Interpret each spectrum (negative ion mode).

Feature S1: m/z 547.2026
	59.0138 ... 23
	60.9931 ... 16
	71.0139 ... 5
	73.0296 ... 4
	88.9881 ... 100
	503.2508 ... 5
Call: Composition C24H35O14-; not identified further. Energy setting: 27.5.
Peak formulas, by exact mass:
- 88.9881 C2HO4-
- 73.0296 C3H5O2-
- 71.0139 C3H3O2-
- 60.9931 CHO3-
- 59.0138 C2H3O2-

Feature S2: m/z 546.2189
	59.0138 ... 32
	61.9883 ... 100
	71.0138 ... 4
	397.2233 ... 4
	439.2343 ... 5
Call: Tentative composition C24H36NO13-. Energy setting: 27.5.
Peak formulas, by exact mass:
- 439.2343 C23H35O8-
- 397.2233 C21H33O7-
- 71.0138 C3H3O2-
- 59.0138 C2H3O2-

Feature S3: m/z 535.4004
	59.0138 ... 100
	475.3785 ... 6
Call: Composition C32H55O6-; not identified further. Energy setting: 27.5.
Peak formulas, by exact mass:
- 59.0138 C2H3O2-

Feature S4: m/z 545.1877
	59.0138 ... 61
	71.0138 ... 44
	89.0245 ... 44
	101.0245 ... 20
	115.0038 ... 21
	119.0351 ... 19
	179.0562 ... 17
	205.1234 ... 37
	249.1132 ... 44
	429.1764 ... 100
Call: Composition C24H33O14-; not identified further. Energy setting: 27.5.
Peak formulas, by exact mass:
- 429.1764 C20H29O10-
- 249.1132 C14H17O4-
- 205.1234 C13H17O2-
- 179.0562 C6H11O6-
- 119.0351 C4H7O4-
- 115.0038 C4H3O4-
- 101.0245 C4H5O3-
- 89.0245 C3H5O3-
- 71.0138 C3H3O2-
- 59.0138 C2H3O2-

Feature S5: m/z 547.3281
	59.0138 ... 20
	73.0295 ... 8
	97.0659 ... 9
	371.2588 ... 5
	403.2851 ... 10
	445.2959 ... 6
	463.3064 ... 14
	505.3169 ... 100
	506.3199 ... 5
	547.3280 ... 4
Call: Ion C31H47O8-, likely [M-H]- of C31H48O8; structure open. Energy setting: 27.5.
Peak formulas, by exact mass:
- 547.3280 precursor
- 505.3169 C29H45O7- loss of C2H2O
- 463.3064 C27H43O6- loss of C4H4O2
- 445.2959 C27H41O5-
- 97.0659 C6H9O-
- 73.0295 C3H5O2-
- 59.0138 C2H3O2-

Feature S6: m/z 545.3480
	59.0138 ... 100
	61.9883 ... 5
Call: Ion C32H49O7-, likely [M-H]- of C32H50O7; structure open. Energy setting: 27.5.
Peak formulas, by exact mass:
- 59.0138 C2H3O2-
Chance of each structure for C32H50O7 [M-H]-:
- Byssochlamysol, CC(=O)OC1CCC2(C)C(C1)C(=O)C(O)C1C3CC(OC(C)=O)C(C(C)C=CC(C)C(C)C)C3(C)CC(O)C12 8%
- CC(=O)OC1CC2C(C)(C(=O)O)C(O)CCC23CC32CCC3(C)C(C(C)CC=CC(C)(C)OO)CCC3(C)C12 5%
- CC(=O)OC(CC=C(C)C(=O)O)C(C)C1CCC2(C)C3=C(CCC12C)C(C)(CCC(=O)O)C(C(C)(C)O)CC3 (in silico) 4%
- none of these 83%

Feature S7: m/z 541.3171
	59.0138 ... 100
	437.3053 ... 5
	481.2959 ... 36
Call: Composition C32H45O7-; not identified further. Energy setting: 27.5.
Peak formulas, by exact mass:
- 481.2959 C30H41O5- loss of C2H4O2
- 59.0138 C2H3O2-

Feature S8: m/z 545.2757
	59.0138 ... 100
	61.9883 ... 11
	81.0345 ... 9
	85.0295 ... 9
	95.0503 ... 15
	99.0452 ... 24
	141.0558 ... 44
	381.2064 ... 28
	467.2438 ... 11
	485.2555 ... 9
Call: Composition C30H41O9-; not identified further. Energy setting: 27.5.
Peak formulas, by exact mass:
- 485.2555 C28H37O7- loss of C2H4O2
- 467.2438 C28H35O6- loss of C2H6O3
- 141.0558 C7H9O3-
- 99.0452 C5H7O2-
- 95.0503 C6H7O-
- 85.0295 C4H5O2-
- 81.0345 C5H5O-
- 59.0138 C2H3O2-

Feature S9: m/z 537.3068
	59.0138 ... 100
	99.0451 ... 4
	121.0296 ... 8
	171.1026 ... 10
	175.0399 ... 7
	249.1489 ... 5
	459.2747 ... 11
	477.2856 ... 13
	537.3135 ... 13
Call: Composition C29H45O9-; not identified further. Energy setting: 27.5.
Peak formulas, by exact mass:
- 537.3135 precursor
- 477.2856 C27H41O7- loss of C2H4O2
- 175.0399 C10H7O3-
- 171.1026 C9H15O3-
- 121.0296 C7H5O2-
- 99.0451 C5H7O2-
- 59.0138 C2H3O2-

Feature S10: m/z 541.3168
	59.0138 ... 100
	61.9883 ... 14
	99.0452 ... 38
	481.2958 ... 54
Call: Composition C32H45O7-; not identified further. Energy setting: 27.5.
Peak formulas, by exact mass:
- 481.2958 C30H41O5- loss of C2H4O2
- 99.0452 C5H7O2-
- 59.0138 C2H3O2-

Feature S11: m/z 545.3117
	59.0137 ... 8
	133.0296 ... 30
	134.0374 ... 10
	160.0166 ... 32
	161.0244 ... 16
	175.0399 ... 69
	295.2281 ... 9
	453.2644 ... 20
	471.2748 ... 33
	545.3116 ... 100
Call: Composition C31H45O8-; not identified further. Energy setting: 27.5.
Peak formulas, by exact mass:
- 545.3116 precursor
- 453.2644 C28H37O5- loss of C3H8O3
- 295.2281 C18H31O3-
- 175.0399 C10H7O3-
- 161.0244 C9H5O3-
- 134.0374 C8H6O2-•
- 133.0296 C8H5O2-
- 59.0137 C2H3O2-

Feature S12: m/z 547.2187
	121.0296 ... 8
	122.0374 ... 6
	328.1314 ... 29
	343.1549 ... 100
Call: Ion C28H35O11-, likely [M-H]- of C28H36O11; structure open. Energy setting: 27.5.
Peak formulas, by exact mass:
- 343.1549 C20H23O5-
- 121.0296 C7H5O2-

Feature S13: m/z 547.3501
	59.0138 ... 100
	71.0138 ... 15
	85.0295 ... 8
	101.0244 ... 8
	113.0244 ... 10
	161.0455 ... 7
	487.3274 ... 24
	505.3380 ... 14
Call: Composition C28H51O10-; not identified further. Energy setting: 27.5.
Peak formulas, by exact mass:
- 505.3380 C26H49O9- loss of C2H2O
- 487.3274 C26H47O8- loss of C2H4O2
- 161.0455 C6H9O5-
- 113.0244 C5H5O3-
- 101.0244 C4H5O3-
- 85.0295 C4H5O2-
- 71.0138 C3H3O2-
- 59.0138 C2H3O2-

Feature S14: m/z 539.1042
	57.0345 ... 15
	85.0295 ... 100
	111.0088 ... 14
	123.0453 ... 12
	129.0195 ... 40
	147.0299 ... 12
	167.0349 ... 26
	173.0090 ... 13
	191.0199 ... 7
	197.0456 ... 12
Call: Ion C23H23O15-, likely [M-H]- of C23H24O15; structure open. Likely class: Organooxygen compounds. Energy setting: 27.5.
Peak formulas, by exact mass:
- 197.0456 C9H9O5-
- 191.0199 C6H7O7-
- 173.0090 C6H5O6-
- 167.0349 C8H7O4-
- 147.0299 C5H7O5-
- 129.0195 C5H5O4-
- 123.0453 C7H7O2-
- 111.0088 C5H3O3-
- 85.0295 C4H5O2-
- 57.0345 C3H5O-
Chance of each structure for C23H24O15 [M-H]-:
- COc1cc(C(=O)OC(C(=O)O)C(O)C(O)C(OC(=O)c2cc(OC)c(O)c(OC)c2)C(=O)O)ccc1O (in silico) 11%
- none of these 89%

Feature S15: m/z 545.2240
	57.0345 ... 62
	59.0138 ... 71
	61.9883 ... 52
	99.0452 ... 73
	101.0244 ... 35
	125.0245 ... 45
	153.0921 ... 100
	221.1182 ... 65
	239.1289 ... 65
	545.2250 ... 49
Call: Composition C25H37O13-; not identified further. Energy setting: 27.5.
Peak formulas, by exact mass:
- 545.2250 precursor
- 239.1289 C13H19O4-
- 221.1182 C13H17O3-
- 153.0921 C9H13O2-
- 125.0245 C6H5O3-
- 101.0244 C4H5O3-
- 99.0452 C5H7O2-
- 59.0138 C2H3O2-
- 57.0345 C3H5O-

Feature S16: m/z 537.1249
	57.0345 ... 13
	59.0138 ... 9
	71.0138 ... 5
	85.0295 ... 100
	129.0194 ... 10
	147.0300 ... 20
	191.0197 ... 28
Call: Ion C24H25O14-, likely [M-H]- of C24H26O14; structure open. Energy setting: 27.5.
Peak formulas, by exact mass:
- 191.0197 C6H7O7-
- 147.0300 C5H7O5-
- 129.0194 C5H5O4-
- 85.0295 C4H5O2-
- 71.0138 C3H3O2-
- 59.0138 C2H3O2-
- 57.0345 C3H5O-

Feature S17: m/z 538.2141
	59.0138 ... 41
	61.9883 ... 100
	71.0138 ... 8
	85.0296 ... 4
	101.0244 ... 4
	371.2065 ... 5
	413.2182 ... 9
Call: The ion is best explained as C22H36NO14-. Energy setting: 27.5.
Peak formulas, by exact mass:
- 413.2182 C21H33O8-
- 101.0244 C4H5O3-
- 85.0296 C4H5O2-
- 71.0138 C3H3O2-
- 59.0138 C2H3O2-

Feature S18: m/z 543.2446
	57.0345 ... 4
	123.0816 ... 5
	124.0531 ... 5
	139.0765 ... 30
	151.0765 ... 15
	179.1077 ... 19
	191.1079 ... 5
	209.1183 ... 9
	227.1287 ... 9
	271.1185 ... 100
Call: Composition C26H39O12-; not identified further. Energy setting: 27.5.
Peak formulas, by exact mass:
- 271.1185 C13H19O6-
- 227.1287 C12H19O4-
- 209.1183 C12H17O3-
- 191.1079 C12H15O2-
- 179.1077 C11H15O2-
- 151.0765 C9H11O2-
- 139.0765 C8H11O2-
- 123.0816 C8H11O-
- 57.0345 C3H5O-

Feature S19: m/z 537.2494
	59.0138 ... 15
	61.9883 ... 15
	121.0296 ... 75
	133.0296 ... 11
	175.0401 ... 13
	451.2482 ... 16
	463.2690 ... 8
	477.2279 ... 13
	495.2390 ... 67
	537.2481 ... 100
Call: Composition C31H37O8-; not identified further. Energy setting: 27.5.
Peak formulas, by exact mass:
- 537.2481 precursor
- 495.2390 C29H35O7- loss of C2H2O
- 175.0401 C10H7O3-
- 133.0296 C8H5O2-
- 121.0296 C7H5O2-
- 59.0138 C2H3O2-

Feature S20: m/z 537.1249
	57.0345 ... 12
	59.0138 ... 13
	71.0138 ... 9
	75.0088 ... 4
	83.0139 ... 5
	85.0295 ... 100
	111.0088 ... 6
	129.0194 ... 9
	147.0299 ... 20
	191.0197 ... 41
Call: Ion C24H25O14-, likely [M-H]- of C24H26O14; structure open. Energy setting: 27.5.
Peak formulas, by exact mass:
- 191.0197 C6H7O7-
- 147.0299 C5H7O5-
- 129.0194 C5H5O4-
- 111.0088 C5H3O3-
- 85.0295 C4H5O2-
- 83.0139 C4H3O2-
- 75.0088 C2H3O3-
- 71.0138 C3H3O2-
- 59.0138 C2H3O2-
- 57.0345 C3H5O-

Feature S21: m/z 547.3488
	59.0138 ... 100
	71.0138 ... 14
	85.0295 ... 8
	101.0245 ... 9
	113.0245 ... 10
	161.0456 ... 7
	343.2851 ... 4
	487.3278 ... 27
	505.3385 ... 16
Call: Composition C28H51O10-; not identified further. Energy setting: 27.5.
Peak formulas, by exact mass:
- 505.3385 C26H49O9- loss of C2H2O
- 487.3278 C26H47O8- loss of C2H4O2
- 161.0456 C6H9O5-
- 113.0245 C5H5O3-
- 101.0245 C4H5O3-
- 85.0295 C4H5O2-
- 71.0138 C3H3O2-
- 59.0138 C2H3O2-

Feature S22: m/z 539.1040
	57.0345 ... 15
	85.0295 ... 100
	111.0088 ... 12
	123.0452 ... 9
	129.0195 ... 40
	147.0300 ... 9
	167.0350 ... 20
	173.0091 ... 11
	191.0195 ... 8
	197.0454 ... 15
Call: Ion C23H23O15-, likely [M-H]- of C23H24O15; structure open. Energy setting: 27.5.
Peak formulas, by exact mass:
- 197.0454 C9H9O5-
- 191.0195 C6H7O7-
- 173.0091 C6H5O6-
- 167.0350 C8H7O4-
- 147.0300 C5H7O5-
- 129.0195 C5H5O4-
- 123.0452 C7H7O2-
- 111.0088 C5H3O3-
- 85.0295 C4H5O2-
- 57.0345 C3H5O-
Chance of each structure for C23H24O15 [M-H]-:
- COc1cc(C(=O)OC(C(=O)O)C(O)C(O)C(OC(=O)c2cc(OC)c(O)c(OC)c2)C(=O)O)ccc1O (in silico) 11%
- none of these 89%

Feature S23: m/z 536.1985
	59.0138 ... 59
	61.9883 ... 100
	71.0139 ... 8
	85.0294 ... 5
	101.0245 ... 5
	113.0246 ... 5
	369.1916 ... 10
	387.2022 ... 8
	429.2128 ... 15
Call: The ion is best explained as C22H34NO14-. Energy setting: 27.5.
Peak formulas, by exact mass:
- 429.2128 C21H33O9-
- 387.2022 C19H31O8-
- 113.0246 C5H5O3-
- 101.0245 C4H5O3-
- 85.0294 C4H5O2-
- 71.0139 C3H3O2-
- 59.0138 C2H3O2-

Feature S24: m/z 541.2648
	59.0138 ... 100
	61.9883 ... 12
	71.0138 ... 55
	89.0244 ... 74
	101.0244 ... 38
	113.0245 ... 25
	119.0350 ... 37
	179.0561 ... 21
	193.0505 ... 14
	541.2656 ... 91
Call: Composition C27H41O11-; not identified further. Energy setting: 27.5.
Peak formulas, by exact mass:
- 541.2656 precursor
- 193.0505 C10H9O4-
- 179.0561 C6H11O6-
- 119.0350 C4H7O4-
- 113.0245 C5H5O3-
- 101.0244 C4H5O3-
- 89.0244 C3H5O3-
- 71.0138 C3H3O2-
- 59.0138 C2H3O2-

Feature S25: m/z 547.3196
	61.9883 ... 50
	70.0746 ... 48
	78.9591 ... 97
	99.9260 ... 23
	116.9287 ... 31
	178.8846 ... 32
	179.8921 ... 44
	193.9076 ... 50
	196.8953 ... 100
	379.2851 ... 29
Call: No annotation. Energy setting: 27.5.

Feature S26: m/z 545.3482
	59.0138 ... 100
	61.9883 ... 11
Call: Composition C32H49O7-; not identified further. Energy setting: 27.5.
Peak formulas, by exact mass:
- 59.0138 C2H3O2-

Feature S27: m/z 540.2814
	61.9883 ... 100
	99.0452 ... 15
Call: Precursor ion composition C27H42NO10-; no structure assigned. Energy setting: 27.5.
Peak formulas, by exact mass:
- 99.0452 C5H7O2-

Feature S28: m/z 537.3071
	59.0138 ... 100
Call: Tentative composition C29H45O9-. Energy setting: 27.5.
Peak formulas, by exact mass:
- 59.0138 C2H3O2-

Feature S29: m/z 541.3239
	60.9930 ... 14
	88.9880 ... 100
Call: No confident match or formula. Energy setting: 27.5.

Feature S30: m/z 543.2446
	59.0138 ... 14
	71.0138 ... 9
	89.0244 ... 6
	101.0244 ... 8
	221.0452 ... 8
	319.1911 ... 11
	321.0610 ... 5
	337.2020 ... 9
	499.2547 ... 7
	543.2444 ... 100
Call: Composition C26H39O12-; not identified further. Energy setting: 27.5.
Peak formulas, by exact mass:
- 543.2444 precursor
- 499.2547 C25H39O10- loss of CO2
- 337.2020 C19H29O5-
- 221.0452 C11H9O5-
- 101.0244 C4H5O3-
- 89.0244 C3H5O3-
- 71.0138 C3H3O2-
- 59.0138 C2H3O2-

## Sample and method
Organism listed for the study: Melia azedarach
Mass spectrometer: Q Exactive
Title: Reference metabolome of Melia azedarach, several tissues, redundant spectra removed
